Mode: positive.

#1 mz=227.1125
m/z = 227.114 ab = 53 annotation = C9H15N4O3+ (precursor) / m/z = 210.087 ab = 208 annotation = C9H12N3O3+ (loss of NH3) /
m/z = 181.108 ab = 181 annotation = C8H13N4O+ (loss of CH2O2) / m/z = 164.082 ab = 188 annotation = C8H10N3O+ (loss of CH5NO2) /
m/z = 156.077 ab = 666 annotation = C6H10N3O2+ from *NC(Cc1c[nH]cn1)C(=O)O / m/z = 152.081 ab = 76 annotation = C7H10N3O+ (loss of C2H5NO2) /
m/z = 122.071 ab = 138 annotation = C6H8N3+ (loss of C3H7NO3) / m/z = 111.073 ab = 55 /
m/z = 110.071 ab = 1000 annotation = C5H8N3+ histidine immonium / m/z = 95.060 ab = 108 annotation = C5H7N2+ (loss of C4H8N2O3) /
m/z = 93.045 ab = 183 annotation = C5H5N2+ (loss of C4H10N2O3) / m/z = 83.060 ab = 219 annotation = C4H7N2+ from *Cc1c[nH]cn1 /
m/z = 81.045 ab = 49 annotation = C4H5N2+ from *Cc1c[nH]cn1 / m/z = 56.050 ab = 57 annotation = C3H6N+ (loss of C6H9N3O3)
Assignment: C9H14N4O3, seen as [M+H]+. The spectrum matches Carnosine, NCCC(=O)NC(Cc1c[nH]cn1)C(=O)O (MSI level 2). Stereochemistry is not determined. (Peptidomimetics). RT = 29 s

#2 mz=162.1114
m/z = 162.112 ab = 1000 annotation = C7H16NO3+ (precursor) / m/z = 160.133 ab = 155 /
m/z = 104.043 ab = 24 / m/z = 103.039 ab = 512 annotation = C4H7O3+ (loss of C3H9N) /
m/z = 102.091 ab = 200 annotation = C5H12NO+ (loss of C2H4O2) / m/z = 101.059 ab = 100 annotation = C5H9O2+ (loss of C2H7NO) /
m/z = 85.028 ab = 158 annotation = C4H5O2+ (loss of C3H11NO) / m/z = 84.080 ab = 20 /
m/z = 83.049 ab = 43 annotation = C5H7O+ (loss of C2H9NO2) / m/z = 60.080 ab = 325 annotation = C3H10N+ (loss of C4H6O3) /
m/z = 59.049 ab = 17 / m/z = 58.065 ab = 90 annotation = C3H8N+ (loss of C4H8O3) /
m/z = 55.053 ab = 25 annotation = C4H7+ (loss of C3H9NO3) / m/z = 43.018 ab = 21 annotation = C2H3O+ (loss of C5H13NO2)
Assignment: Composition C7H16NO3+; not identified further. Likely class: Organonitrogen compounds. RT = 30 s

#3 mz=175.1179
m/z = 175.119 ab = 145 annotation = C6H15N4O2+ (precursor) / m/z = 159.076 ab = 48 /
m/z = 158.092 ab = 60 annotation = C6H12N3O2+ (loss of NH3) / m/z = 130.097 ab = 165 annotation = C5H12N3O+ (loss of CH3NO) /
m/z = 126.022 ab = 76 / m/z = 116.071 ab = 338 annotation = C5H10NO2+ (loss of CH5N3) /
m/z = 113.071 ab = 82 / m/z = 112.087 ab = 37 annotation = C5H10N3+ (loss of CH5NO2) /
m/z = 110.072 ab = 122 / m/z = 84.080 ab = 83 /
m/z = 72.080 ab = 42 annotation = C4H10N+ (loss of C2H5N3O2) / m/z = 71.068 ab = 40 /
m/z = 70.065 ab = 1000 annotation = C4H8N+ (loss of C2H7N3O2) / m/z = 60.055 ab = 166
Assignment: C6H14N4O2, [M+H]+: Arginine or an isomer (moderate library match). NC(CCCNC(=N)N)C(=O)O. RT = 32 s

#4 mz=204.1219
m/z = 204.123 ab = 206 annotation = C9H18NO4+ (precursor) / m/z = 145.049 ab = 148 annotation = C6H9O4+ from *CC(CC(=O)O)OC(C)=O /
m/z = 144.101 ab = 45 annotation = C7H14NO2+ (loss of C2H4O2) / m/z = 132.077 ab = 25 /
m/z = 86.031 ab = 32 / m/z = 85.028 ab = 1000 annotation = C4H5O2+ acylcarnitine marker /
m/z = 84.080 ab = 23 / m/z = 60.081 ab = 93 annotation = C3H10N+ protonated trimethylamine /
m/z = 58.065 ab = 23
Assignment: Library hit: Acetylcarnitine; C9H18NO4; [M]+; CC(=O)OC(CC(=O)O)C[N+](C)(C)C. In shorthand, CAR 2:0. No standard was run, so an isomer is possible. Compound class: Lipids and lipid-like molecules / Fatty Acyls. RT = 33 s

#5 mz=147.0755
m/z = 130.086 ab = 71 / m/z = 130.050 ab = 266 annotation = C5H8NO3+ (loss of NH3) /
m/z = 102.055 ab = 48 annotation = C4H8NO2+ (loss of CH3NO) / m/z = 101.071 ab = 25 annotation = C4H9N2O+ (loss of CH2O2) /
m/z = 87.044 ab = 32 / m/z = 85.083 ab = 29 /
m/z = 85.047 ab = 27 / m/z = 84.080 ab = 591 /
m/z = 84.044 ab = 1000 annotation = C4H6NO+ (loss of CH5NO2) / m/z = 67.054 ab = 21 /
m/z = 56.049 ab = 188 annotation = C3H6N+ (loss of C2H5NO3)
Assignment: C5H10N2O3, [M+H]+: Glutamine or an isomer (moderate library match). NC(=O)CCC(N)C(=O)O. Belongs to Organic acids and derivatives > Carboxylic acids and derivatives. RT = 34 s

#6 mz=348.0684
m/z = 348.071 ab = 71 annotation = C10H15N5O7P+ (precursor) / m/z = 203.933 ab = 21 /
m/z = 201.933 ab = 126 / m/z = 185.959 ab = 51 /
m/z = 138.047 ab = 41 / m/z = 137.045 ab = 818 annotation = C5H5N4O+ /
m/z = 136.061 ab = 1000 annotation = C5H6N5+ protonated adenine / m/z = 119.035 ab = 72 annotation = C5H3N4+ /
m/z = 110.034 ab = 27 / m/z = 97.028 ab = 171 annotation = C5H5O2+ /
m/z = 94.040 ab = 22 annotation = C4H4N3+ / m/z = 84.080 ab = 27
Assignment: adenosine 5'-monophosphate, C10H14N5O7P, [M+H]+, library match (level 2). SMILES Nc1ncnc2c1ncn2C1OC(COP(=O)(O)O)C(O)C1O No standard was run, so an isomer is possible. RT = 35 s

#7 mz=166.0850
m/z = 131.049 ab = 22 / m/z = 121.084 ab = 66 /
m/z = 120.081 ab = 1000 annotation = C8H10N+ phenylalanine immonium / m/z = 107.048 ab = 24 /
m/z = 105.043 ab = 22 / m/z = 103.054 ab = 144 annotation = C8H7+ (loss of CH5NO2) /
m/z = 91.054 ab = 45 annotation = C7H7+ benzyl/tropylium / m/z = 84.959 ab = 48 /
m/z = 77.038 ab = 148 annotation = C6H5+ phenyl
Assignment: Phenylalanine, NC(Cc1ccccc1)C(=O)O; C9H11NO2, [M+H]+. No standard was run. Likely class: Carboxylic acids and derivatives. RT = 77 s.
Chance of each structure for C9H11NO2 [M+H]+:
  94% Phenylalanine, NC(Cc1ccccc1)C(=O)O
  6% something else

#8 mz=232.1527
m/z = 232.153 ab = 164 annotation = C11H22NO4+ (precursor) / m/z = 173.080 ab = 143 annotation = C8H13O4+ (loss of C3H9N) /
m/z = 163.940 ab = 54 / m/z = 158.959 ab = 56 /
m/z = 145.929 ab = 89 / m/z = 143.949 ab = 61 /
m/z = 128.951 ab = 47 / m/z = 117.934 ab = 54 /
m/z = 114.970 ab = 52 / m/z = 85.028 ab = 1000 annotation = C4H5O2+ (loss of C7H17NO2) /
m/z = 72.936 ab = 95 / m/z = 60.081 ab = 68 annotation = C3H10N+ (loss of C8H12O4) /
m/z = 56.941 ab = 52 / m/z = 55.934 ab = 46
Assignment: acylcarnitine; CAR 4:0; C11H21NO4; [M+H]+. RT = 126 s

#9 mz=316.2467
m/z = 316.249 ab = 1000 annotation = C17H34NO4+ (precursor) / m/z = 257.175 ab = 295 annotation = C14H25O4+ (loss of C3H9N) /
m/z = 155.143 ab = 55 annotation = C10H19O+ (loss of C7H15NO3) / m/z = 149.060 ab = 111 annotation = C9H9O2+ (loss of C8H25NO2) /
m/z = 144.101 ab = 69 annotation = C7H14NO2+ (loss of C10H20O2) / m/z = 136.062 ab = 42 /
m/z = 105.033 ab = 63 annotation = C7H5O+ / m/z = 85.028 ab = 864 annotation = C4H5O2+
Assignment: Lipid: CAR 10:0 (C17H33NO4, [M+H]+). The spectrum gives chain length, not branching or attachment site. RT = 377 s

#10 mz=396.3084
m/z = 396.311 ab = 1000 annotation = C23H42NO4+ (precursor) / m/z = 337.237 ab = 48 annotation = C20H33O4+ (loss of C3H9N) /
m/z = 315.815 ab = 28 / m/z = 115.965 ab = 26 /
m/z = 95.085 ab = 28 annotation = C7H11+ / m/z = 93.070 ab = 28 annotation = C7H9+ /
m/z = 91.055 ab = 30 annotation = C7H7+ / m/z = 85.028 ab = 524 annotation = C4H5O2+ /
m/z = 81.070 ab = 35 annotation = C6H9+ / m/z = 69.070 ab = 39 annotation = C5H9+ /
m/z = 67.053 ab = 25 annotation = C5H7+ / m/z = 60.081 ab = 88 annotation = C3H10N+
Assignment: CAR 16:2, C23H41NO4, [M+H]+; acylcarnitine by its class-specific fragments. The chain is known only by its carbons and double bonds. RT = 449 s

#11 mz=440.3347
m/z = 440.338 ab = 1000 annotation = C25H46NO5+ (precursor) / m/z = 144.102 ab = 37 annotation = C7H14NO2+ /
m/z = 109.102 ab = 34 / m/z = 95.085 ab = 55 annotation = C7H11+ /
m/z = 85.028 ab = 520 annotation = C4H5O2+
Assignment: Composition C25H46NO5+; not identified further. Likely class: Fatty Acyls. RT = 449 s

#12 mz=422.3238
m/z = 422.327 ab = 1000 annotation = C25H44NO4+ (precursor) / m/z = 191.179 ab = 47 annotation = C14H23+ /
m/z = 109.102 ab = 64 annotation = C8H13+ / m/z = 105.070 ab = 49 annotation = C8H9+ /
m/z = 95.083 ab = 50 / m/z = 85.028 ab = 413 annotation = C4H5O2+ /
m/z = 81.069 ab = 121 annotation = C6H9+ / m/z = 67.054 ab = 66 annotation = C5H7+ /
m/z = 60.080 ab = 60 annotation = C3H10N+
Assignment: Composition C25H44NO4+; not identified further. Likely class: Fatty Acyls. RT = 463 s

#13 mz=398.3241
m/z = 398.326 ab = 1000 annotation = C23H44NO4+ (precursor) / m/z = 340.257 ab = 16 /
m/z = 339.253 ab = 84 annotation = C20H35O4+ (loss of C3H9N) / m/z = 237.221 ab = 15 /
m/z = 144.102 ab = 17 annotation = C7H14NO2+ / m/z = 109.102 ab = 13 /
m/z = 93.071 ab = 12 / m/z = 86.031 ab = 15 /
m/z = 85.028 ab = 385 annotation = C4H5O2+ / m/z = 83.085 ab = 11 /
m/z = 81.070 ab = 10 / m/z = 79.054 ab = 10 /
m/z = 60.080 ab = 33 annotation = C3H10N+ / m/z = 57.033 ab = 11
Assignment: [M+H]+ of CAR 16:1, C23H43NO4 (rule-based lipid annotation). The chain is known only by its carbons and double bonds. RT = 471 s

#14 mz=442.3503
m/z = 442.353 ab = 1000 annotation = C25H48NO5+ (precursor) / m/z = 145.049 ab = 52 annotation = C6H9O4+ /
m/z = 144.102 ab = 53 annotation = C7H14NO2+ / m/z = 123.079 ab = 24 /
m/z = 97.101 ab = 38 annotation = C7H13+ / m/z = 95.085 ab = 44 annotation = C7H11+ /
m/z = 87.032 ab = 28 / m/z = 85.028 ab = 715 annotation = C4H5O2+ /
m/z = 81.069 ab = 35 / m/z = 69.069 ab = 26 /
m/z = 67.054 ab = 28 / m/z = 60.080 ab = 25
Assignment: Level 3: CAR 18:1;O | C25H47NO5 | [M+H]+. The places of the oxygens and of any double bond are not determined. RT = 471 s

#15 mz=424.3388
m/z = 424.342 ab = 1000 annotation = C25H46NO4+ (precursor) / m/z = 144.102 ab = 40 annotation = C7H14NO2+ /
m/z = 109.100 ab = 10 / m/z = 97.101 ab = 13 /
m/z = 95.085 ab = 32 annotation = C7H11+ / m/z = 86.032 ab = 28 /
m/z = 85.028 ab = 441 annotation = C4H5O2+ / m/z = 83.085 ab = 18 annotation = C6H11+ /
m/z = 81.069 ab = 20 annotation = C6H9+ / m/z = 69.070 ab = 34 annotation = C5H9+ /
m/z = 67.054 ab = 17 / m/z = 60.081 ab = 47 annotation = C3H10N+ /
m/z = 57.033 ab = 17 / m/z = 55.054 ab = 31 annotation = C4H7+
Assignment: Composition C25H46NO4+; not identified further. Likely class: Fatty Acyls. RT = 482 s

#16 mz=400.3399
m/z = 400.342 ab = 1000 annotation = C23H46NO4+ (precursor) / m/z = 342.272 ab = 14 /
m/z = 341.268 ab = 82 annotation = C20H37O4+ (loss of C3H9N) / m/z = 239.236 ab = 12 /
m/z = 144.102 ab = 23 annotation = C7H14NO2+ / m/z = 86.032 ab = 15 /
m/z = 85.028 ab = 378 annotation = C4H5O2+ / m/z = 60.081 ab = 30 annotation = C3H10N+ /
m/z = 57.033 ab = 10
Assignment: Composition C23H46NO4+; not identified further. Likely class: Fatty Acyls. RT = 496 s

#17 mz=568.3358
m/z = 568.340 ab = 716 annotation = C30H51NO7P+ (precursor) / m/z = 385.276 ab = 44 /
m/z = 341.102 ab = 41 / m/z = 184.073 ab = 1000 annotation = C5H15NO4P+ /
m/z = 166.064 ab = 62 annotation = C12H8N+ / m/z = 149.060 ab = 101 /
m/z = 125.000 ab = 344 annotation = C2H6O4P+ / m/z = 104.107 ab = 645 annotation = C5H14NO+ /
m/z = 86.096 ab = 223 annotation = C5H12N+ / m/z = 60.080 ab = 123 annotation = C3H10N+
Assignment: Level 3: LPC 22:6 | C30H50NO7P | [M+H]+. RT = 499 s

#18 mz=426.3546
m/z = 426.357 ab = 1000 annotation = C25H48NO4+ (precursor) / m/z = 368.287 ab = 10 /
m/z = 367.284 ab = 33 annotation = C22H39O4+ (loss of C3H9N) / m/z = 265.252 ab = 10 /
m/z = 144.101 ab = 19 annotation = C7H14NO2+ / m/z = 95.085 ab = 12 /
m/z = 86.031 ab = 13 / m/z = 85.028 ab = 374 annotation = C4H5O2+ /
m/z = 81.070 ab = 9 / m/z = 69.069 ab = 12 /
m/z = 60.080 ab = 39 annotation = C3H10N+ / m/z = 57.033 ab = 14 /
m/z = 55.054 ab = 9
Assignment: Composition C25H48NO4+; not identified further. RT = 501 s

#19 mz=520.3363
m/z = 520.340 ab = 703 annotation = C26H51NO7P+ (precursor) / m/z = 502.332 ab = 38 /
m/z = 185.076 ab = 31 / m/z = 184.073 ab = 1000 annotation = C5H15NO4P+ /
m/z = 166.062 ab = 72 annotation = C5H13NO3P+ / m/z = 124.999 ab = 176 annotation = C2H6O4P+ /
m/z = 105.111 ab = 57 / m/z = 104.106 ab = 674 annotation = C5H14NO+ /
m/z = 98.983 ab = 33 / m/z = 86.096 ab = 274 annotation = C5H12N+ /
m/z = 60.080 ab = 74 annotation = C3H10N+
Assignment: Lipid: LPC 18:2 (C26H50NO7P, [M+H]+). Double-bond position and branching are not determined. RT = 502 s

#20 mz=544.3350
m/z = 544.341 ab = 804 annotation = C28H51NO7P+ (precursor) / m/z = 542.323 ab = 37 /
m/z = 526.332 ab = 46 / m/z = 185.077 ab = 106 /
m/z = 184.073 ab = 1000 annotation = C5H15NO4P+ / m/z = 166.062 ab = 56 annotation = C5H13NO3P+ /
m/z = 124.999 ab = 337 annotation = C2H6O4P+ / m/z = 104.107 ab = 693 annotation = C5H14NO+ /
m/z = 87.100 ab = 37 / m/z = 86.096 ab = 280 annotation = C5H12N+ /
m/z = 60.080 ab = 53 annotation = C3H10N+
Assignment: [M+H]+ of LPC 20:4, C28H50NO7P (rule-based lipid annotation). RT = 502 s

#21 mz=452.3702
m/z = 452.373 ab = 1000 annotation = C27H50NO4+ (precursor) / m/z = 313.270 ab = 17 /
m/z = 297.211 ab = 14 / m/z = 144.101 ab = 33 annotation = C7H14NO2+ /
m/z = 123.115 ab = 12 / m/z = 95.086 ab = 22 annotation = C7H11+ /
m/z = 86.031 ab = 27 / m/z = 85.028 ab = 495 annotation = C4H5O2+ /
m/z = 79.054 ab = 12 / m/z = 69.069 ab = 20 /
m/z = 67.055 ab = 15 / m/z = 60.080 ab = 48 annotation = C3H10N+ /
m/z = 57.033 ab = 13 / m/z = 55.054 ab = 41 annotation = C4H7+
Assignment: Composition C27H50NO4+; not identified further. Likely class: Fatty Acyls. RT = 512 s

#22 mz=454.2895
m/z = 454.294 ab = 418 annotation = C21H45NO7P+ (precursor) / m/z = 452.373 ab = 187 /
m/z = 436.279 ab = 97 annotation = C21H43NO6P+ (loss of H2O) / m/z = 393.237 ab = 119 annotation = C19H38O6P+ (loss of C2H7NO) /
m/z = 315.279 ab = 62 / m/z = 314.275 ab = 289 /
m/z = 313.273 ab = 1000 annotation = C19H37O3+ (loss of C2H8NO4P) / m/z = 282.279 ab = 133 annotation = C18H36NO+ (loss of C3H9O6P) /
m/z = 216.062 ab = 56 annotation = C5H15NO6P+ / m/z = 95.085 ab = 76 annotation = C7H11+ /
m/z = 85.028 ab = 57 annotation = C4H5O2+ / m/z = 62.060 ab = 195 annotation = C2H8NO+ /
m/z = 57.069 ab = 88 annotation = C4H9+ / m/z = 44.049 ab = 229 annotation = C2H6N+
Assignment: Fragments are those of a lysophosphatidylethanolamine. Mass fits LPE 16:0, C21H44NO7P, as [M+H]+. Branching and the place of the chain on the backbone are not determined. RT = 518 s

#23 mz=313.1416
m/z = 150.061 ab = 43 / m/z = 150.025 ab = 48 /
m/z = 149.059 ab = 655 annotation = C9H9O2+ (loss of C10H12O2) / m/z = 149.023 ab = 429 annotation = C8H5O3+ (loss of C11H16O) /
m/z = 121.029 ab = 31 / m/z = 106.036 ab = 28 /
m/z = 105.033 ab = 423 annotation = C7H5O+ / m/z = 92.058 ab = 41 /
m/z = 91.054 ab = 1000 annotation = C7H7+ / m/z = 77.038 ab = 81 annotation = C6H5+ /
m/z = 65.039 ab = 39
Assignment: Composition C19H21O4+; not identified further. RT = 519 s

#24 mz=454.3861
m/z = 454.389 ab = 1000 annotation = C27H52NO4+ (precursor) / m/z = 395.318 ab = 26 /
m/z = 95.086 ab = 15 / m/z = 93.070 ab = 14 /
m/z = 86.031 ab = 24 / m/z = 85.028 ab = 670 annotation = C4H5O2+ /
m/z = 73.063 ab = 15 / m/z = 69.070 ab = 24 /
m/z = 60.080 ab = 64 annotation = C3H10N+ / m/z = 57.070 ab = 17 /
m/z = 57.033 ab = 23 / m/z = 55.053 ab = 15
Assignment: Fragments are those of a acylcarnitine. Mass fits CAR 20:1, C27H51NO4, as [M+H]+. RT = 532 s

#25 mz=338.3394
m/z = 338.341 ab = 1000 annotation = C22H44NO+ (precursor) / m/z = 322.317 ab = 92 /
m/z = 321.314 ab = 300 annotation = C22H41O+ (loss of NH3) / m/z = 303.304 ab = 171 annotation = C22H39+ (loss of H2O + NH3) /
m/z = 135.116 ab = 76 annotation = C10H15+ / m/z = 125.132 ab = 84 annotation = C9H17+ /
m/z = 114.091 ab = 92 annotation = C6H12NO+ / m/z = 111.116 ab = 103 annotation = C8H15+ /
m/z = 100.076 ab = 85 annotation = C5H10NO+ / m/z = 97.101 ab = 171 annotation = C7H13+ /
m/z = 95.085 ab = 136 annotation = C7H11+ / m/z = 83.085 ab = 161 annotation = C6H11+ /
m/z = 69.069 ab = 120 annotation = C5H9+ / m/z = 57.069 ab = 105 annotation = C4H9+
Assignment: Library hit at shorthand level: FA 22:1 amide | C22H43NO | [M+H]+. (fatty acid amide). RT = 672 s

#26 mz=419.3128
m/z = 293.174 ab = 43 annotation = C17H25O4+ (loss of C9H18) / m/z = 171.136 ab = 125 /
m/z = 167.033 ab = 86 annotation = C8H7O4+ / m/z = 163.074 ab = 39 /
m/z = 150.026 ab = 68 / m/z = 149.023 ab = 1000 annotation = C8H5O3+ /
m/z = 128.151 ab = 47 / m/z = 127.148 ab = 407 annotation = C9H19+ /
m/z = 121.027 ab = 42 / m/z = 86.105 ab = 39 /
m/z = 85.101 ab = 450 annotation = C6H13+ / m/z = 72.088 ab = 36 /
m/z = 71.085 ab = 874 annotation = C5H11+ / m/z = 57.070 ab = 353 annotation = C4H9+
Assignment: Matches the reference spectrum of Bis(3,5,5-trimethylhexyl) phthalate. Formula C26H42O4, ion [M+H]+, structure C(C)(C)(C)CC(C)CCOC(=O)c1ccccc1C(=O)OCCC(C)CC(C)(C)C. Isomers are not excluded. RT = 683 s

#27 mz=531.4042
m/z = 531.408 ab = 495 annotation = C30H59O5S+ (precursor) / m/z = 345.210 ab = 292 annotation = C18H33O4S+ (loss of C12H26O) /
m/z = 291.198 ab = 195 annotation = C15H31O3S+ / m/z = 273.187 ab = 171 annotation = C15H29O2S+ /
m/z = 169.195 ab = 78 annotation = C12H25+ / m/z = 123.010 ab = 142 annotation = C3H7O3S+ /
m/z = 111.116 ab = 100 annotation = C8H15+ / m/z = 105.000 ab = 1000 annotation = C3H5O2S+ /
m/z = 97.100 ab = 100 annotation = C7H13+ / m/z = 85.101 ab = 127 annotation = C6H13+ /
m/z = 77.005 ab = 82 annotation = C2H5OS+ / m/z = 73.028 ab = 198 annotation = C3H5O2+ /
m/z = 71.085 ab = 189 annotation = C5H11+ / m/z = 57.070 ab = 230
Assignment: Level 2: C30H58O5S | [M+H]+ | CCCCCCCCCCCCOC(=O)CCSCCC(=O)OCCCCCCC(O)CCCCC Chain, branch and double-bond positions are not determined. RT = 712 s

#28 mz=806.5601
m/z = 806.570 ab = 177 annotation = C46H81NO8P+ (precursor) / m/z = 804.551 ab = 116 /
m/z = 622.489 ab = 24 / m/z = 621.485 ab = 41 /
m/z = 185.077 ab = 49 / m/z = 184.073 ab = 1000 annotation = C5H15NO4P+ /
m/z = 146.981 ab = 124 / m/z = 124.999 ab = 30 /
m/z = 86.096 ab = 59 annotation = C5H12N+
Assignment: C46H81NO8P+; most likely C46H80NO8P as [M+H]+. No structure assigned. Likely class: Glycerophospholipids. RT = 870 s

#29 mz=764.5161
m/z = 764.523 ab = 611 annotation = C43H75NO8P+ (precursor) / m/z = 762.594 ab = 111 /
m/z = 761.589 ab = 100 / m/z = 624.508 ab = 197 /
m/z = 623.504 ab = 434 annotation = C41H67O4+ (loss of C2H8NO4P) / m/z = 185.076 ab = 148 /
m/z = 184.073 ab = 1000 annotation = C5H15NO4P+ / m/z = 131.085 ab = 76 annotation = C10H11+ /
m/z = 119.085 ab = 83 annotation = C9H11+ / m/z = 109.100 ab = 137 annotation = C8H13+ /
m/z = 95.085 ab = 137 annotation = C7H11+ / m/z = 93.069 ab = 92 annotation = C7H9+ /
m/z = 91.054 ab = 82 annotation = C7H7+ / m/z = 79.053 ab = 72 annotation = C6H7+
Assignment: Composition C43H75NO8P+; not identified further. Likely class: Glycerophospholipids. RT = 878 s

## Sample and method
Sample origin: Mus musculus
Instrument: impact II
Method: reversed-phase C18, positive mode, Impact II QTOF
Project: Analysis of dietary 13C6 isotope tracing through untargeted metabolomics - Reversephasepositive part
